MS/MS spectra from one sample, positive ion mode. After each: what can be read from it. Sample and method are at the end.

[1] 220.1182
90.0552:52[C3H8NO2+] 98.0238:5[C4H4NO2+] 103.0755:4[C5H11O2+] 116.0344:16[C4H6NO3+] 124.0758:6[C7H10NO+ (C2H8O4 lost)] 130.0499:2 142.0863:4[C7H12NO2+ (C2H6O3 lost)] 156.1022:1[C8H14NO2+ (CH2O2 + H2O lost)] 160.0970:3[C7H14NO3+ (C2H4O2 lost)] 166.0862:2[C9H12NO2+ (3 H2O lost)] 174.0913:2 174.1124:5[C8H16NO3+ (CH2O2 lost)] 184.0969:36[C9H14NO3+ (2 H2O lost)] 202.0320:2 202.1073:65[C9H16NO4+ (H2O lost)] 220.1180:100[C9H18NO5+ precursor]
C9H17NO5, seen as [M+H]+. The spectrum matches pantothenic acid, CC(C)(CO)C(O)C(=O)NCCC(=O)O (MSI level 2). Belongs to Organic oxygen compounds / Organooxygen compounds. It comes off at 157 s.

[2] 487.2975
319.1089:21[C17H20O4P+] 375.1715:100[C21H28O4P+] 431.2338:11[C25H36O4P+ (C4H8 lost)]
C29H44O4P+; most likely C29H43O4P as [M+H]+. No structure assigned. Likely class: Organic phosphoric acids and derivatives. Confidence 0.94. It comes off at 162 s.
Chance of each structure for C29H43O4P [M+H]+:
- CC(C)(C)c1cc2c(c(C(C)(C)C)c1)OP(=O)(O)Oc1c(cc(C(C)(C)C)cc1C(C)(C)C)C2 (0.33)
- CC(C)(C)c1ccc2c(C(C)(C)C)c1Cc1c(C(C)(C)C)ccc(c1C(C)(C)C)OP(=O)(O)O2 (0.04)
- COP1(=O)Oc2c(cc(C(C)(C)C)cc2C(C)(C)C)-c2cc(C(C)(C)C)cc(C(C)(C)C)c2O1 (0.04)
- CC(C)(C)c1cc2c(c(C(C)(C)C)c1)Cc1c(cc(C(C)(C)C)cc1C(C)(C)C)OP(=O)(O)O2 (0.04)
- something else (0.55)

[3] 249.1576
91.0545:13[C7H7+] 95.8847:6 117.9871:9 136.0733:100[C6H11NNaO+] 157.9272:10 158.1172:11[C8H16NO2+ (C4H6NNa lost)] 161.0968:7[C11H13O+ (CH9N2NaO lost)] 207.1242:14 211.1865:6 221.1399:10 249.1580:28[C12H22N2NaO2+ precursor]
Ion formula C12H22N2NaO2+; adduct and structure open. Confidence 0.94. It comes off at 219 s.

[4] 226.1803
117.0686:2 148.0636:2 156.0522:2 163.1481:17[C12H19+ (CH5NO2 lost)] 174.2207:3 180.1744:24[C12H22N+ (CH2O2 lost)] 181.1589:7[C12H21O+ (CH3NO lost)] 182.0584:3 194.1154:2 198.1846:13[C12H24NO+ (CO lost)] 208.1690:32[C13H22NO+ (H2O lost)] 210.0542:4 226.1796:100[C13H24NO2+ precursor]
Ion formula C13H24NO2+; adduct and structure open. Confidence 1.00. It comes off at 228 s.

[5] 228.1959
93.0698:7[C7H9+] 95.0856:58[C7H11+] 97.0650:7[C6H9O+] 97.1013:22[C7H13+] 107.0860:3 109.1013:53[C8H13+] 111.0805:10[C7H11O+] 111.1168:4 119.0854:13[C9H11+] 121.1013:6[C9H13+] 123.0805:5[C8H11O+] 123.1169:7[C9H15+] 125.0963:4 128.9534:4 129.0913:5[C7H13O2+ (C6H13N lost)] 133.1011:19[C10H13+ (C3H13NO2 lost)] 135.1167:8[C10H15+ (C3H11NO2 lost)] 137.0962:10 147.1169:8[C11H15+ (C2H11NO2 lost)] 149.1326:8[C11H17+ (C2H9NO2 lost)] 151.1118:5[C10H15O+ (C3H11NO lost)] 151.1481:15[C11H19+ (C2H7NO2 lost)] 165.1637:3 175.1480:100[C13H19+ (2 H2O + NH3 lost)] 193.1584:56[C13H21O+ (H2O + NH3 lost)] 210.1847:57[C13H24NO+ (H2O lost)] 211.1688:26[C13H23O2+ (NH3 lost)] 228.1951:52[C13H26NO2+ precursor]
Ion formula C13H26NO2+; adduct and structure open. Likely class: Fatty Acyls. Confidence 1.00. It comes off at 308 s.

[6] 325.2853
208.1692:4[C13H22NO+] 209.1529:1[C13H21O2+] 225.1957:1[C13H25N2O+] 226.1798:11[C13H24NO2+ (C6H13N lost)] 243.2064:16[C13H27N2O2+ (C6H10 lost)] 308.2220:1 308.2572:1[C19H34NO2+ (NH3 lost)] 325.2849:100[C19H37N2O2+ precursor]
Ion formula C19H37N2O2+; adduct and structure open. Confidence 0.99. It comes off at 324 s.

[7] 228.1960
93.0700:8[C7H9+] 95.0857:90[C7H11+] 97.0649:7[C6H9O+] 97.1013:26[C7H13+] 105.0700:6[C8H9+] 107.0857:7[C8H11+] 109.1014:83[C8H13+] 111.0807:11[C7H11O+] 111.1170:5[C8H15+] 119.0856:19[C9H11+] 121.1014:7[C9H13+] 123.0805:6[C8H11O+] 123.1170:14[C9H15+] 125.0960:5[C8H13O+] 133.1012:24[C10H13+ (C3H13NO2 lost)] 135.1167:7[C10H15+ (C3H11NO2 lost)] 137.0962:11 147.1168:14[C11H15+ (C2H11NO2 lost)] 149.1326:11[C11H17+ (C2H9NO2 lost)] 151.1118:6[C10H15O+ (C3H11NO lost)] 151.1482:18[C11H19+ (C2H7NO2 lost)] 155.1068:4[C9H15O2+ (C4H11N lost)] 165.1637:4[C12H21+ (CH5NO2 lost)] 175.1482:100[C13H19+ (2 H2O + NH3 lost)] 193.1586:47[C13H21O+ (H2O + NH3 lost)] 210.1850:82[C13H24NO+ (H2O lost)] 211.1690:18[C13H23O2+ (NH3 lost)] 228.1954:41[C13H26NO2+ precursor]
Ion formula C13H26NO2+; adduct and structure open. Confidence 1.00. It comes off at 368 s.

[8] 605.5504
93.0699:25[C7H9+] 95.0857:100[C7H11+] 97.0779:5 97.1013:46[C7H13+] 107.0858:15[C8H11+] 109.1013:74[C8H13+] 111.1170:26[C8H15+] 121.1011:48[C9H13+] 123.1168:34[C9H15+] 128.9533:6 135.1169:48[C10H15+] 136.1504:5 137.1332:10[C10H17+] 149.1322:23[C11H17+] 151.1486:8[C11H19+] 153.1281:7[C10H17O+] 162.0875:6 165.1642:7[C12H21+] 169.1157:5 175.9001:6 178.1580:7 185.2293:5 221.0531:6 230.2034:5 265.2509:17 495.1705:6 587.4266:6 605.5523:32[C39H73O4+ precursor]
C39H73O4+; most likely C39H74O5 as [M+H-H2O]+. No structure assigned. Likely class: Glycerolipids. Confidence 0.92. It comes off at 459 s.

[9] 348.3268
91.0544:13[C7H7+] 119.0856:7[C9H11+] 136.0617:5 212.2373:1 228.2322:1[C14H30NO+] 238.2530:1[C16H32N+] 240.2684:4[C16H34N+] 254.2481:1[C16H32NO+ (C7H10 lost)] 255.2511:2 256.2635:19[C16H34NO+ (C7H8 lost)] 330.3154:1[C23H40N+ (H2O lost)] 348.3257:100[C23H42NO+ precursor]
Ion formula C23H42NO+; adduct and structure open. Confidence 1.00. It comes off at 494 s.

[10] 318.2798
136.1122:11[C9H14N+] 183.1743:100[C12H23O+] 318.2794:80[C21H36NO+ precursor]
Ion formula C21H36NO+; adduct and structure open. Likely class: Benzene and substituted derivatives. Confidence 0.99. It comes off at 498 s.

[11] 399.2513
98.9842:10 101.0594:3 101.0961:13 111.0440:7 124.9998:7[C2H6O4P+] 129.0546:4 143.0103:20[C2H8O5P+] 199.0726:100[C6H16O5P+] 243.0992:4[C8H20O6P+] 299.1615:20[C12H28O6P+]
Tentative: Tri(butoxyethyl)phosphate (C18H39O7P, [M+H]+), CCCCOCCOP(=O)(OCCOCCCC)OCCOCCCC, or a close isomer. Compound class: Organic acids and derivatives > Organic phosphoric acids and derivatives. It comes off at 499 s.

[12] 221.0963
91.0542:1 105.0337:9[C7H5O+] 115.0544:10[C9H7+] 143.0493:11[C10H7O+ (C6H6 lost)] 178.0777:2 193.1012:21[C15H13+ (CO lost)] 203.0854:6[C16H11+ (H2O lost)] 221.0960:100[C16H13O+ precursor]
Ion formula C16H13O+; adduct and structure open. Confidence 1.00. It comes off at 514 s.

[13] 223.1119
91.0543:2[C7H7+] 105.0336:32[C7H5O+] 106.0368:1 115.0541:2[C9H7+] 116.0573:1 117.0699:6[C9H9+] 121.0648:1 131.0494:1 143.0491:1 144.0524:2 145.0647:35[C10H9O+ (C6H6 lost)] 164.9574:1 190.0773:1 194.1043:4 195.1055:1 195.1193:1 203.0854:1 204.0921:1 205.1011:28[C16H13+ (H2O lost)] 223.1119:100[C16H15O+ precursor]
C16H15O+; most likely C16H14O as [M+H]+. No structure assigned. Confidence 0.91. It comes off at 516 s.
Chance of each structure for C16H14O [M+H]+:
- Dypnone, CC(=CC(=O)c1ccccc1)c1ccccc1 (0.27)
- 2-methyl-1,3-diphenylprop-2-en-1-one, CC(=Cc1ccccc1)C(=O)c1ccccc1 (0.04)
- something else (0.69)

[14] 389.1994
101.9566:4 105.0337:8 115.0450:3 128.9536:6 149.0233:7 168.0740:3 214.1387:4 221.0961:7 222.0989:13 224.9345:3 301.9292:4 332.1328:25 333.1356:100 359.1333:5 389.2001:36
Unknown. It comes off at 538 s.

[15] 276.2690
91.0544:26[C7H7+] 184.2058:35[C12H26N+ (C7H8 lost)] 276.2685:100[C19H34N+ precursor]
Ion formula C19H34N+; adduct and structure open. Confidence 1.00. It comes off at 545 s.

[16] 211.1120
91.0544:100[C7H7+] 105.0700:12[C8H9+] 133.0648:3 193.1011:8[C15H13+ (H2O lost)] 211.1116:47[C15H15O+ precursor]
C15H15O+; most likely C15H14O as [M+H]+. No structure assigned. Likely class: Linear 1,3-diarylpropanoids. Confidence 0.99. It comes off at 551 s.

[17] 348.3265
91.0545:12[C7H7+] 119.0857:5[C9H11+] 135.0441:1 136.0619:3 136.1122:1[C9H14N+] 212.2374:1[C14H30N+] 228.2320:1 238.2533:1 240.2686:7[C16H34N+] 255.2511:1 256.2638:20[C16H34NO+ (C7H8 lost)] 348.3260:100[C23H42NO+ precursor]
Ion formula C23H42NO+; adduct and structure open. Confidence 1.00. It comes off at 560 s.

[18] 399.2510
98.9842:10[H4O4P+] 101.0599:3 101.0963:12[C6H13O+] 111.0441:7 124.9997:5[C2H6O4P+] 129.0546:4 143.0105:20[C2H8O5P+] 199.0728:100[C6H16O5P+] 243.0992:4[C8H20O6P+] 247.0729:4 263.1044:2 296.2944:2 299.1616:20[C12H28O6P+]
Tentative: Tri(butoxyethyl)phosphate (C18H39O7P, [M+H]+), CCCCOCCOP(=O)(OCCOCCCC)OCCOCCCC, or a close isomer. Compound class: Organic acids and derivatives / Organic phosphoric acids and derivatives. It comes off at 563 s.

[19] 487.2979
319.1092:19[C17H20O4P+] 375.1717:100[C21H28O4P+] 431.1368:4 431.2338:12[C25H36O4P+ (C4H8 lost)]
C29H44O4P+; most likely C29H43O4P as [M+H]+. No structure assigned. Likely class: Organic phosphoric acids and derivatives. Confidence 0.92. It comes off at 605 s.
Chance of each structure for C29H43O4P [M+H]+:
- CC(C)(C)c1cc2c(c(C(C)(C)C)c1)OP(=O)(O)Oc1c(cc(C(C)(C)C)cc1C(C)(C)C)C2 (0.32)
- CC(C)(C)c1ccc2c(C(C)(C)C)c1Cc1c(C(C)(C)C)ccc(c1C(C)(C)C)OP(=O)(O)O2 (0.04)
- COP1(=O)Oc2c(cc(C(C)(C)C)cc2C(C)(C)C)-c2cc(C(C)(C)C)cc(C(C)(C)C)c2O1 (0.04)
- CC(C)(C)c1cc2c(c(C(C)(C)C)c1)Cc1c(cc(C(C)(C)C)cc1C(C)(C)C)OP(=O)(O)O2 (0.04)
- something else (0.56)

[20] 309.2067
91.0544:2 115.0391:32[C5H7O3+] 117.0703:2 121.1014:3 133.1010:4 161.0596:3 161.0963:3 165.0547:10[C9H9O3+] 175.1113:4[C12H15O+] 179.1064:3 193.1221:12[C12H17O2+] 197.0803:6[C10H13O4+] 203.1065:6 205.1011:5 221.1170:95[C13H17O3+ (C5H12O lost)] 231.1170:5 245.0959:2 245.1323:2 247.1123:3 249.1843:3 253.1434:100[C14H21O4+ (C4H8 lost)] 273.1270:10 277.1797:7[C17H25O3+ (CH4O lost)] 291.1377:2 309.2053:33[C18H29O4+ precursor]
Ion formula C18H29O4+; adduct and structure open. Confidence 0.99. It comes off at 607 s.

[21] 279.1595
95.0858:29[C7H11+] 105.0336:7[C7H5O+] 107.0860:6[C8H11+] 109.1012:18[C8H13+] 110.0710:14 121.1014:8[C9H13+] 123.1171:12[C9H15+] 135.1168:9[C10H15+] 137.1325:13[C10H17+] 149.0234:100[C8H5O3+] 149.1329:8[C11H17+] 161.0595:16[C10H9O2+] 161.1324:8[C12H17+] 163.1142:7 173.9911:25 174.9989:49 187.1478:7[C14H19+ (C2H4O4 lost)] 191.1069:13[C12H15O2+ (C4H8O2 lost)] 209.1508:9 218.9894:19 220.9173:7 223.1326:47[C13H19O3+ (C3H4O lost)] 238.9295:10 243.2101:10 261.1270:11 261.1831:8 261.2207:26 268.0836:6
Ion formula C16H23O4+; adduct and structure open. Likely class: Benzene and substituted derivatives. Confidence 0.98. It comes off at 618 s.

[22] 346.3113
91.0544:6[C7H7+] 95.0857:1 105.0701:3[C8H9+] 119.0857:14[C9H11+] 133.0649:16[C9H9O+] 136.1121:1 155.1432:1 183.1742:8[C12H23O+] 211.2055:30[C14H27O+] 212.2372:20[C14H30N+] 226.0946:1 226.2164:1 227.2004:5 254.2477:6[C16H32NO+ (C7H8 lost)] 346.3104:100[C23H40NO+ precursor]
Level 4: C23H39NO | [M+H]+. It comes off at 635 s.

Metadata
Species: Homo sapiens
MS platform: LTQ Orbitrap Velos
Study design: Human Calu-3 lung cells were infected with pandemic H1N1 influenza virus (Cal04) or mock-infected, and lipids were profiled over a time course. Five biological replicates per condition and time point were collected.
This injection: strain: Calu-3; treatment: mock infection; method: lipidomics LC-MS/MS, positive mode, C18 column, LTQ Orbitrap Velos; extract: MPLEx chloroform/methanol, organic phase (lipids); material: cultured lung cells, lipid extract; time: 12 h
Data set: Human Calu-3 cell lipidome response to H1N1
